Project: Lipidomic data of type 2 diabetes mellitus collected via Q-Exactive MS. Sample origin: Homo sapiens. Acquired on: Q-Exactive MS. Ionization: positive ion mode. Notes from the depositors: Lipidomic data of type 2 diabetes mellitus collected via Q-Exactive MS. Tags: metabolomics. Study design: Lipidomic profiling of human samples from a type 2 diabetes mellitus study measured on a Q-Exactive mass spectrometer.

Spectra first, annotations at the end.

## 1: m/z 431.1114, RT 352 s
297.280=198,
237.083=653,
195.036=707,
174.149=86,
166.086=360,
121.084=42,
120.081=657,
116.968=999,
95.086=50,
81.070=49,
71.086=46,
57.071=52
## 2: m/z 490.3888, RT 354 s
490.386=120 C30H52NO4+ precursor,
195.035=95,
100.112=999 C6H14N+,
92.019=47,
83.086=154 C6H11+
## 3: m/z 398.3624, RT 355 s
398.366=999 C24H48NO3+ precursor,
337.318=142,
335.213=92,
268.298=124,
230.248=138 C14H32NO+,
217.015=83,
131.082=93,
97.101=102 C7H13+,
95.086=123 C7H11+,
92.022=191,
85.102=117 C6H13+,
83.086=110 C6H11+,
72.081=135 C4H10N+,
71.086=212 C5H11+,
69.070=112 C5H9+,
59.061=79,
58.066=447 C3H8N+,
57.071=198 C4H9+
## 4: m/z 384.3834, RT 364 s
367.378=91,
366.373=999 C24H48NO+ loss of H2O,
355.372=59,
324.362=260,
240.232=88 C15H30NO+,
221.997=54,
212.201=70 C13H26NO+,
183.939=54,
123.117=48 C9H15+,
120.081=64,
111.117=68 C8H15+,
109.102=204 C8H13+,
103.076=324 C5H11O2+,
97.102=80 C7H13+,
95.086=99 C7H11+,
92.025=105,
92.019=116,
83.086=93 C6H11+,
81.070=208 C6H9+,
72.045=705 C3H6NO+,
71.086=205 C5H11+,
69.070=212 C5H9+,
67.055=77 C5H7+,
60.045=115 C2H6NO+,
58.066=96 C3H8N+,
57.071=213 C4H9+
## 5: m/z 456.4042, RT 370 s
456.404=545 C27H54NO4+ precursor,
414.269=48,
401.225=42,
85.029=999 C4H5O2+,
60.082=106 C3H10N+,
59.061=46,
57.071=45 C4H9+
## 6: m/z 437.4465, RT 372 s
437.446=999 C28H57N2O+ precursor,
420.421=53 C28H54NO+ loss of NH3,
364.357=80,
298.310=80,
149.023=167,
123.117=461 C9H15+,
84.081=987 C5H10N+,
81.070=96 C6H9+,
58.066=473 C3H8N+,
57.071=42 C4H9+
## 7: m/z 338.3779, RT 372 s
338.378=999 C23H48N+ precursor,
322.321=11,
321.315=62,
303.304=37,
298.310=12,
297.290=30,
254.284=107 C17H36N+ loss of C6H12,
149.132=14,
142.122=9,
135.117=40,
125.096=13,
123.117=35 C9H15+,
123.024=38,
121.101=34,
114.091=17,
111.117=62 C8H15+,
111.081=32,
110.060=9,
109.101=47 C8H13+,
107.086=13,
100.076=47,
97.102=161 C7H13+,
97.065=16,
95.086=97 C7H11+,
93.070=34,
92.022=30,
86.060=11,
85.102=58 C6H13+,
83.086=168 C6H11+,
81.070=75 C6H9+,
79.055=11,
71.086=104 C5H11+,
69.071=177 C5H9+,
67.055=35 C5H7+,
57.071=98 C4H9+,
55.055=52 C4H7+
## 8: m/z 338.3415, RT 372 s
338.341=999 C22H44NO+ precursor,
321.315=140 C22H41O+ loss of NH3,
303.305=90 C22H39+ loss of H2O + NH3,
297.291=39,
254.284=236,
149.132=79 C11H17+,
142.123=23 C8H16NO+,
135.117=94 C10H15+,
128.107=40 C7H14NO+,
125.133=36 C9H17+,
124.112=25,
123.117=26 C9H15+,
123.024=42,
121.101=92 C9H13+,
114.091=29 C6H12NO+,
111.117=151 C8H15+,
111.081=32 C7H11O+,
109.101=151 C8H13+,
107.086=91 C8H11+,
100.076=83 C5H10NO+,
97.102=368 C7H13+,
97.065=36 C6H9O+,
96.081=27,
95.086=215 C7H11+,
93.070=86 C7H9+,
92.020=30,
86.060=27 C4H8NO+,
85.102=155 C6H13+,
83.086=399 C6H11+,
81.070=169 C6H9+,
79.055=30 C6H7+,
71.086=208 C5H11+,
69.071=410 C5H9+,
67.055=113 C5H7+,
57.071=207 C4H9+,
55.055=157 C4H7+
## 9: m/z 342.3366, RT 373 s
342.337=781 C21H44NO2+ precursor,
326.315=47,
325.309=734,
283.263=102,
97.102=75 C7H13+,
95.086=152 C7H11+,
92.023=98,
85.102=92 C6H13+,
83.086=84 C6H11+,
81.070=50 C6H9+,
71.086=184 C5H11+,
69.070=51 C5H9+,
67.055=54 C5H7+,
62.061=999 C2H8NO+,
57.071=141 C4H9+
## 10: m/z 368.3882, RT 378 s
368.388=999 C24H50NO+ precursor,
336.325=141,
324.333=52,
323.331=669 C22H43O+ loss of C2H7N,
123.117=53 C9H15+,
111.117=42 C8H15+,
109.101=92 C8H13+,
102.055=44,
97.102=112 C7H13+,
95.086=176 C7H11+,
85.102=69 C6H13+,
83.086=149 C6H11+,
81.070=152 C6H9+,
71.086=105 C5H11+,
71.050=173 C4H7O+,
69.071=154 C5H9+,
67.055=115 C5H7+,
57.071=101 C4H9+,
55.055=49 C4H7+
## 11: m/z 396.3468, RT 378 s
396.345=123 C24H46NO3+ precursor,
350.341=46 C23H44NO+ loss of CH2O2,
132.102=527 C6H14NO2+,
131.090=50,
130.086=94 C6H12NO2+,
95.086=46 C7H11+,
86.097=999 C5H12N+,
83.086=51 C6H11+,
70.066=136 C4H8N+,
69.071=92 C5H9+
## 12: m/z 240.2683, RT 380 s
240.268=999 C16H34N+ precursor,
212.069=16,
181.027=22,
144.912=15,
116.986=35,
116.967=16,
104.993=35,
98.975=71,
97.101=92 C7H13+,
92.020=24,
90.977=58,
89.060=24,
88.971=13,
83.086=125 C6H11+,
81.070=22 C6H9+,
71.086=28 C5H11+,
70.951=14,
69.071=104 C5H9+,
57.071=22 C4H9+,
55.055=53 C4H7+,
52.987=11

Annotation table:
1 (431.1114): Unknown.
2 (490.3888): The ion is C30H52NO4+. Class: Steroids and steroid derivatives.
3 (398.3624): The ion is C24H48NO3+.
4 (384.3834): Ion C24H50NO2+, likely [M+H]+ of C24H49NO2; structure open.
5 (456.4042): The ion is C27H54NO4+. Class: Fatty Acyls.
6 (437.4465): Ion C28H57N2O+, likely [M+H]+ of C28H56N2O; structure open.
Chance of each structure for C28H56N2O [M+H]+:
CCCCCCCCCCCCCCCCCCC(=O)NC1CC(C)(C)NC(C)(C)C1 (in silico), p=0.19
something else, p=0.81
7 (338.3779): The ion is C23H48N+. Possibly formed in the source.
8 (338.3415): [M+H]+ of FA 22:1 amide, C22H43NO; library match, given at the level the spectrum supports. Double-bond position and branching are not determined.
9 (342.3366): Fragments are those of a N-acylethanolamine. Mass fits NAE 19:0, C21H43NO2, as [M+H]+. Branching and the place of the chain on the backbone are not determined.
10 (368.3882): The ion is C24H50NO+.
11 (396.3468): Ion C24H46NO3+, likely [M+H]+ of C24H45NO3; structure open.
12 (240.2683): The ion is C16H34N+.
